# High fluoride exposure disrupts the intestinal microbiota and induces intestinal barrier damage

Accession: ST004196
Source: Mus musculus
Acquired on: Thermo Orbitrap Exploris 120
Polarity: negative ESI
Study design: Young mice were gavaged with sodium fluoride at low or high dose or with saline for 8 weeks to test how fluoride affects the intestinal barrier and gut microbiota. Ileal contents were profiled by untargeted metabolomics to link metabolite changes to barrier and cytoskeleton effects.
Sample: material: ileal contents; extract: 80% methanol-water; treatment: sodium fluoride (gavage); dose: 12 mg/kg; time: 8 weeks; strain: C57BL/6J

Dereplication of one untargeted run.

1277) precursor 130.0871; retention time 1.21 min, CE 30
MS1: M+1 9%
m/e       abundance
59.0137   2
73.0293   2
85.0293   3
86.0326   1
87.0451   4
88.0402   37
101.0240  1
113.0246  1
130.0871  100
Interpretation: Ion formula C6H12NO2-; adduct and structure open. Likely class: Carboxylic acids and derivatives. May be an in-source fragment.
Annotated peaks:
  59.0137 C2H3O2- (loss of C4H9N)
  73.0293 C3H5O2- (loss of C3H7N)
  85.0293 C4H5O2- (loss of C2H7N)
  87.0451 C4H7O2- (loss of C2H5N)
  88.0402 C3H6NO2- (loss of C3H6)
  130.0871 C6H12NO2- (precursor)

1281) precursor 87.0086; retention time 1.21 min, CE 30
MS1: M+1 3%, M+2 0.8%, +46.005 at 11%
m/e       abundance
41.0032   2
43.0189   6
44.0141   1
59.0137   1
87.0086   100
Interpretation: Ion formula C3H3O3-; adduct and structure open. May be an in-source fragment.
Annotated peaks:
  41.0032 C2HO- (loss of CH2O2)
  43.0189 C2H3O- (loss of CO2)
  59.0137 C2H3O2- (loss of CO)
  87.0086 C3H3O3- (precursor)

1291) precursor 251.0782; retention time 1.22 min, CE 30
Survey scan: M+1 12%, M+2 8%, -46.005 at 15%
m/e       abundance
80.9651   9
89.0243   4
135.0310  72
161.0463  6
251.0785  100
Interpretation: Ion formula C10H11N4O4-; adduct and structure open. Likely class: Purine nucleosides.
Annotated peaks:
  89.0243 C3H5O3-
  135.0310 C5H3N4O-
  161.0463 C7H5N4O- (loss of C3H6O3)
  251.0785 C10H11N4O4- (precursor)

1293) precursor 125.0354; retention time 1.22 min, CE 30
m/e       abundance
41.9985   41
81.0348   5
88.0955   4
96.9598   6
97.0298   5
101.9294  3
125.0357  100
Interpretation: Likely formula C5H6N2O2 ([M-H]-, ion C5H5N2O2-).
Chance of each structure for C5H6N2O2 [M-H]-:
  Thymine, Cc1cnc(O)nc1O, p=30%
  6-methyl-1H-pyrimidine-2,4-dione, Cc1cc(=O)[nH]c(=O)[nH]1, p=12%
  4-ethenyl-5-hydroxy-1,3-dihydroimidazol-2-one, C=Cc1[nH]c(=O)[nH]c1O, p=7%
  none of these, p=51%
Annotated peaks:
  41.9985 CNO- (loss of C4H5NO)
  125.0357 C5H5N2O2- (precursor)

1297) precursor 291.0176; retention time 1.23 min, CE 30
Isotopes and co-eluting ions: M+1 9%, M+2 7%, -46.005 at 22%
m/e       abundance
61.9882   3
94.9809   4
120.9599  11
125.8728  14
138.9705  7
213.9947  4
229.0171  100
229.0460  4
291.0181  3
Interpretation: Ion formula C10H11O8S-; adduct and structure open.
Annotated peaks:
  120.9599 C2HO4S-
  138.9705 C2H3O5S-
  229.0171 C9H9O5S- (loss of CH2O3)
  291.0181 C10H11O8S- (precursor)

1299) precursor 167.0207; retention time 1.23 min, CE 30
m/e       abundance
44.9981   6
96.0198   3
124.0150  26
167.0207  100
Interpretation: Likely formula C5H4N4O3 ([M-H]-, ion C5H3N4O3-).
Chance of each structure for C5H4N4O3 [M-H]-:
  Uric acid, O=c1[nH]c(=O)c2[nH]c(O)nc2[nH]1, p=22%
  7-hydroxy-3,9-dihydropurine-2,8-dione, O=c1ncc2c([nH]1)[nH]c(=O)n2O, p=3%
  3-hydroxy-7H-purine-2,6-dione, O=c1[nH]c(=O)n(O)c2nc[nH]c12, p=3%
  none of these, p=72%
Annotated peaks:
  44.9981 CHO2-
  96.0198 C3H2N3O- (loss of C2HNO2)
  124.0150 C4H2N3O2- (loss of HNCO)
  167.0207 C5H3N4O3- (precursor)

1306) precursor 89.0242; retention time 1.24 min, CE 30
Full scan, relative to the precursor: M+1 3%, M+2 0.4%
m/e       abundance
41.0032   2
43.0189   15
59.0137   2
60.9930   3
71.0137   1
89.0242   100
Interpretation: Ion formula C3H5O3-; adduct and structure open. May be an in-source fragment.
Annotated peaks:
  41.0032 C2HO- (loss of CH4O2)
  43.0189 C2H3O- (loss of CH2O2)
  59.0137 C2H3O2- (loss of CH2O)
  60.9930 CHO3- (loss of C2H4)
  71.0137 C3H3O2- (loss of H2O)
  89.0242 C3H5O3- (precursor)

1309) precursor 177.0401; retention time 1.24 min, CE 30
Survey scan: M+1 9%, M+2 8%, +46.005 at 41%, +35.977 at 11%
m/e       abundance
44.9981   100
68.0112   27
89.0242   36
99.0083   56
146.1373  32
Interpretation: Ion formula C6H9O6-; adduct and structure open.
Annotated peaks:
  44.9981 CHO2-
  89.0242 C3H5O3- (loss of C3H4O3)
  99.0083 C4H3O3- (loss of C2H6O3)

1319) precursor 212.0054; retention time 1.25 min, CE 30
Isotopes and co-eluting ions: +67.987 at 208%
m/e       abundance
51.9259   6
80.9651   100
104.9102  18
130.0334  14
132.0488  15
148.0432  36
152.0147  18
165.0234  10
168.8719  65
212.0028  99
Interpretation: No confident match or formula.

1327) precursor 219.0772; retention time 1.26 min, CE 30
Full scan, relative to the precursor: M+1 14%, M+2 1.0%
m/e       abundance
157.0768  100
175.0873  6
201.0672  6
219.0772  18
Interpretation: Ion formula C11H11N2O3-; adduct and structure open.
Annotated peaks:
  157.0768 C10H9N2- (loss of CH2O3)
  175.0873 C10H11N2O- (loss of CO2)
  201.0672 C11H9N2O2- (loss of H2O)
  219.0772 C11H11N2O3- (precursor)

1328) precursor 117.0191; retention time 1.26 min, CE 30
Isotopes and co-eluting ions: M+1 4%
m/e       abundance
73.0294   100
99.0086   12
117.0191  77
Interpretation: Ion formula C4H5O4-; adduct and structure open. May be an in-source fragment.
Annotated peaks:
  73.0294 C3H5O2- (loss of CO2)
  99.0086 C4H3O3- (loss of H2O)
  117.0191 C4H5O4- (precursor)

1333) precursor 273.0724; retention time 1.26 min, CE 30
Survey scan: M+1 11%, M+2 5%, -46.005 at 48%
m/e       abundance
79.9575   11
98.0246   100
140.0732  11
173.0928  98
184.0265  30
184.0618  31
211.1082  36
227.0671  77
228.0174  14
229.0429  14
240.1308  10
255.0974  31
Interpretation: Ion formula C10H13N2O7-; adduct and structure open.
Annotated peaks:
  98.0246 C4H4NO2-
  173.0928 C7H13N2O3- (loss of C3O4)
  184.0618 C8H10NO4- (loss of C2H3NO3)
  227.0671 C9H11N2O5- (loss of CH2O2)

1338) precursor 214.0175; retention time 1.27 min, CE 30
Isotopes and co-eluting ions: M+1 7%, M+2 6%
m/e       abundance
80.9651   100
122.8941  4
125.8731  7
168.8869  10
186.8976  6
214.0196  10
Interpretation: Likely formula C8H9NO4S ([M-H]-, ion C8H8NO4S-).
Chance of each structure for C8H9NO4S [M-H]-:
  benzamidomethanesulfonic acid, O=C(NCS(=O)(=O)O)c1ccccc1, p=10%
  none of these, p=90%
Annotated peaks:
  80.9651 HO3S-
  214.0196 C8H8NO4S- (precursor)

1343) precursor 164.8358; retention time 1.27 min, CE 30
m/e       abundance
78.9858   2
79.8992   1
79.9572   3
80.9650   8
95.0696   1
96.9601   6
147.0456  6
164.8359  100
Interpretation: Unassigned.

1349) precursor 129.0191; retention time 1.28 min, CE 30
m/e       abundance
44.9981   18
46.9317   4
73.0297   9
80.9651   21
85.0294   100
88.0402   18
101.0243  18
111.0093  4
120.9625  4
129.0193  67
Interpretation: Likely formula C5H6O4 ([M-H]-, ion C5H5O4-).
Chance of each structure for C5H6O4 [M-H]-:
  Citraconic acid, CC(=CC(=O)O)C(=O)O, p=32%
  2-methyl-3,4-dioxobutanoic acid, CC(C(=O)O)C(=O)C=O, p=7%
  O=C1CCC(C(=O)O)O1, p=4%
  2,5-dioxopentanoic acid, O=CCCC(=O)C(=O)O, p=4%
  none of these, p=53%
Annotated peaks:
  44.9981 CHO2- (loss of C4H4O2)
  73.0297 C3H5O2- (loss of C2O2)
  85.0294 C4H5O2- (loss of CO2)
  101.0243 C4H5O3- (loss of CO)
  111.0093 C5H3O3- (loss of H2O)
  129.0193 C5H5O4- (precursor)

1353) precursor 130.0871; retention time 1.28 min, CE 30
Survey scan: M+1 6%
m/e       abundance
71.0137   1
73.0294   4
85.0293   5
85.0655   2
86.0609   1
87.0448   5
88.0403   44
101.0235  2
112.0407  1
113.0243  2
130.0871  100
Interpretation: Likely formula C6H13NO2 ([M-H]-, ion C6H12NO2-). Likely class: Carboxylic acids and derivatives.
Chance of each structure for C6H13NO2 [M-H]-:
  Leucine, CC(C)CC(N)C(=O)O, p=23%
  2-(propan-2-ylamino)propanoic acid, CC(C)NC(C)C(=O)O, p=6%
  Isoleucine, CCC(C)C(N)C(=O)O, p=4%
  none of these, p=67%
Annotated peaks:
  73.0294 C3H5O2- (loss of C3H7N)
  85.0293 C4H5O2- (loss of C2H7N)
  85.0655 C5H9O- (loss of CH3NO)
  87.0448 C4H7O2- (loss of C2H5N)
  88.0403 C3H6NO2- (loss of C3H6)
  130.0871 C6H12NO2- (precursor)

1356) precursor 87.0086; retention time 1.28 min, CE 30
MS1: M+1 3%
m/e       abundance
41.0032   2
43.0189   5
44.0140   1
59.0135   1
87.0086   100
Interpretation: Ion formula C3H3O3-; adduct and structure open. May be an in-source fragment.
Annotated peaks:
  41.0032 C2HO- (loss of CH2O2)
  43.0189 C2H3O- (loss of CO2)
  59.0135 C2H3O2- (loss of CO)
  87.0086 C3H3O3- (precursor)

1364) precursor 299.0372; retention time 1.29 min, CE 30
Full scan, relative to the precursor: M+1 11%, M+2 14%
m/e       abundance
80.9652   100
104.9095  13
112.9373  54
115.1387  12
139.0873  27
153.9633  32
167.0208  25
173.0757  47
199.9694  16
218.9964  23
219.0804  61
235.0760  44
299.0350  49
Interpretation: Likely formula C8H16N2O6S2 ([M-H]-, ion C8H15N2O6S2-). Likely class: Carboxylic acids and derivatives.
Chance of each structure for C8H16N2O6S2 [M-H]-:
  CC(C)C(NC(=O)C(N)CSS(=O)(=O)O)C(=O)O (in silico), p=11%
  none of these, p=89%
Annotated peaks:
  80.9652 HO3S-
  112.9373 HO3S2-
  139.0873 C7H11N2O-
  153.9633 C2H4NO3S2-
  167.0208 C5H11O2S2-
  173.0757 C7H13N2OS-
  199.9694 C3H6NO5S2- (loss of C5H9NO)
  218.9964 C7H7O6S- (loss of CH8N2S)
  219.0804 C8H15N2O3S- (loss of SO3)
  235.0760 C8H15N2O4S- (loss of O2S)
  299.0350 C8H15N2O6S2- (precursor)

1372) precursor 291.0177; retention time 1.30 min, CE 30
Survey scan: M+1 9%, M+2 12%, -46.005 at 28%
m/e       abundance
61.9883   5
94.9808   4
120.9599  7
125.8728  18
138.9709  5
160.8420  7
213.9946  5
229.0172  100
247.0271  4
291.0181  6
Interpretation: Ion formula C10H11O8S-; adduct and structure open.
Annotated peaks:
  120.9599 C2HO4S-
  138.9709 C2H3O5S-
  229.0172 C9H9O5S- (loss of CH2O3)
  247.0271 C9H11O6S- (loss of CO2)
  291.0181 C10H11O8S- (precursor)

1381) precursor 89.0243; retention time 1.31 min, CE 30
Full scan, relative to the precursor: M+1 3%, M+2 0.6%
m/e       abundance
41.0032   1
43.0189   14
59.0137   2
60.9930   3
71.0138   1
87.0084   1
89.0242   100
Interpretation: Ion formula C3H5O3-; adduct and structure open. May be an in-source fragment.
Annotated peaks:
  41.0032 C2HO- (loss of CH4O2)
  43.0189 C2H3O- (loss of CH2O2)
  59.0137 C2H3O2- (loss of CH2O)
  60.9930 CHO3- (loss of C2H4)
  71.0138 C3H3O2- (loss of H2O)
  89.0242 C3H5O3- (precursor)

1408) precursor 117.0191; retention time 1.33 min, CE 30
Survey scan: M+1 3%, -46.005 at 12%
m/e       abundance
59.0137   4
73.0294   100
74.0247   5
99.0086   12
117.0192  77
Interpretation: Ion formula C4H5O4-; adduct and structure open.
Annotated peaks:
  73.0294 C3H5O2- (loss of CO2)
  99.0086 C4H3O3- (loss of H2O)
  117.0192 C4H5O4- (precursor)

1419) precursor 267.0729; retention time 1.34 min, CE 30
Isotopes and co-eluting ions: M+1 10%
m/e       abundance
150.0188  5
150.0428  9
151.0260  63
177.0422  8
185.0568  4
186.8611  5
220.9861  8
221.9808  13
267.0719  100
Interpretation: Likely formula C10H12N4O5 ([M-H]-, ion C10H11N4O5-).
Chance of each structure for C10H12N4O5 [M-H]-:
  O=c1[nH]c(=O)c2ncn(C3CC(O)C(CO)O3)c2[nH]1, p=13%
  xanthosine, O=c1nc(O)c2c(ncn2C2CC(O)C(CO)O2)[nH]1, p=11%
  O=c1[nH]c2ncn(C3CC(O)C(CO)O3)c(=O)c2[nH]1, p=4%
  none of these, p=72%
Annotated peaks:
  150.0188 C7H4NO3-
  150.0428 C7H6N2O2-•
  151.0260 C5H3N4O2-
  177.0422 C7H5N4O2- (loss of C3H6O3)
  185.0568 C7H9N2O4- (loss of C3H2N2O)
  267.0719 C10H11N4O5- (precursor)

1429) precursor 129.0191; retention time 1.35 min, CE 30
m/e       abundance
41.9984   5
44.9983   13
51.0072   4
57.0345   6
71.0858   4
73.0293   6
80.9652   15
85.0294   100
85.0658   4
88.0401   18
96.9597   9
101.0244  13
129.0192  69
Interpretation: Ion formula C5H5O4-; adduct and structure open. May be an in-source fragment.
Annotated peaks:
  44.9983 CHO2- (loss of C4H4O2)
  57.0345 C3H5O- (loss of C2O3)
  73.0293 C3H5O2- (loss of C2O2)
  85.0294 C4H5O2- (loss of CO2)
  101.0244 C4H5O3- (loss of CO)
  129.0192 C5H5O4- (precursor)

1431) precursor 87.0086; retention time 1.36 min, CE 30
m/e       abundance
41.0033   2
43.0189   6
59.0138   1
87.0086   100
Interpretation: Ion formula C3H3O3-; adduct and structure open.
Annotated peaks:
  41.0033 C2HO- (loss of CH2O2)
  43.0189 C2H3O- (loss of CO2)
  59.0138 C2H3O2- (loss of CO)
  87.0086 C3H3O3- (precursor)

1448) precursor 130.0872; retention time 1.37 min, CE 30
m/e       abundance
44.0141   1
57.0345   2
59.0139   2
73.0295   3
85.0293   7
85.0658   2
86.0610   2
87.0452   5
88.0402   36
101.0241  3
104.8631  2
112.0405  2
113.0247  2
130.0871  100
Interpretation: Likely formula C6H13NO2 ([M-H]-, ion C6H12NO2-). Likely class: Carboxylic acids and derivatives.
Chance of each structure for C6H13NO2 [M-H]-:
  Leucine, CC(C)CC(N)C(=O)O, p=23%
  2-(propan-2-ylamino)propanoic acid, CC(C)NC(C)C(=O)O, p=6%
  Isoleucine, CCC(C)C(N)C(=O)O, p=4%
  none of these, p=67%
Annotated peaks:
  57.0345 C3H5O- (loss of C3H7NO)
  59.0139 C2H3O2- (loss of C4H9N)
  73.0295 C3H5O2- (loss of C3H7N)
  85.0293 C4H5O2- (loss of C2H7N)
  85.0658 C5H9O- (loss of CH3NO)
  86.0610 C4H8NO- (loss of C2H4O)
  87.0452 C4H7O2- (loss of C2H5N)
  88.0402 C3H6NO2- (loss of C3H6)
  130.0871 C6H12NO2- (precursor)

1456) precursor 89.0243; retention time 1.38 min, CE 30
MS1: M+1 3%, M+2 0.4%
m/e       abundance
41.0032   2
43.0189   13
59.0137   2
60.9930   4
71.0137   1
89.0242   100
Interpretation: Ion formula C3H5O3-; adduct and structure open. May be an in-source fragment.
Annotated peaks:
  41.0032 C2HO- (loss of CH4O2)
  43.0189 C2H3O- (loss of CH2O2)
  59.0137 C2H3O2- (loss of CH2O)
  60.9930 CHO3- (loss of C2H4)
  71.0137 C3H3O2- (loss of H2O)
  89.0242 C3H5O3- (precursor)

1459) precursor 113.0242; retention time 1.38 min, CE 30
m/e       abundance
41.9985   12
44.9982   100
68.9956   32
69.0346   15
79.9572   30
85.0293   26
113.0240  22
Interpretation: Ion formula C5H5O3-; adduct and structure open.
Annotated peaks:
  44.9982 CHO2- (loss of C4H4O)
  69.0346 C4H5O- (loss of CO2)
  85.0293 C4H5O2- (loss of CO)
  113.0240 C5H5O3- (precursor)

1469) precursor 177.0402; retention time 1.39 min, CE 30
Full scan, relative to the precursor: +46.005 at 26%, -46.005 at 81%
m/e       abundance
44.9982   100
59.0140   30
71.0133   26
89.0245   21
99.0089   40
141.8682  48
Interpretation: Ion formula C6H9O6-; adduct and structure open.
Annotated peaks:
  44.9982 CHO2-
  59.0140 C2H3O2-
  71.0133 C3H3O2-
  89.0245 C3H5O3- (loss of C3H4O3)
  99.0089 C4H3O3- (loss of C2H6O3)

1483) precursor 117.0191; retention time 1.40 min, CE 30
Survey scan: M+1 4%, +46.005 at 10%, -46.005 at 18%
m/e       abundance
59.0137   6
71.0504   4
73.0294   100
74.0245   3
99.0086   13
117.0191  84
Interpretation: Ion formula C4H5O4-; adduct and structure open.
Annotated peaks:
  59.0137 C2H3O2- (loss of C2H2O2)
  73.0294 C3H5O2- (loss of CO2)
  99.0086 C4H3O3- (loss of H2O)
  117.0191 C4H5O4- (precursor)
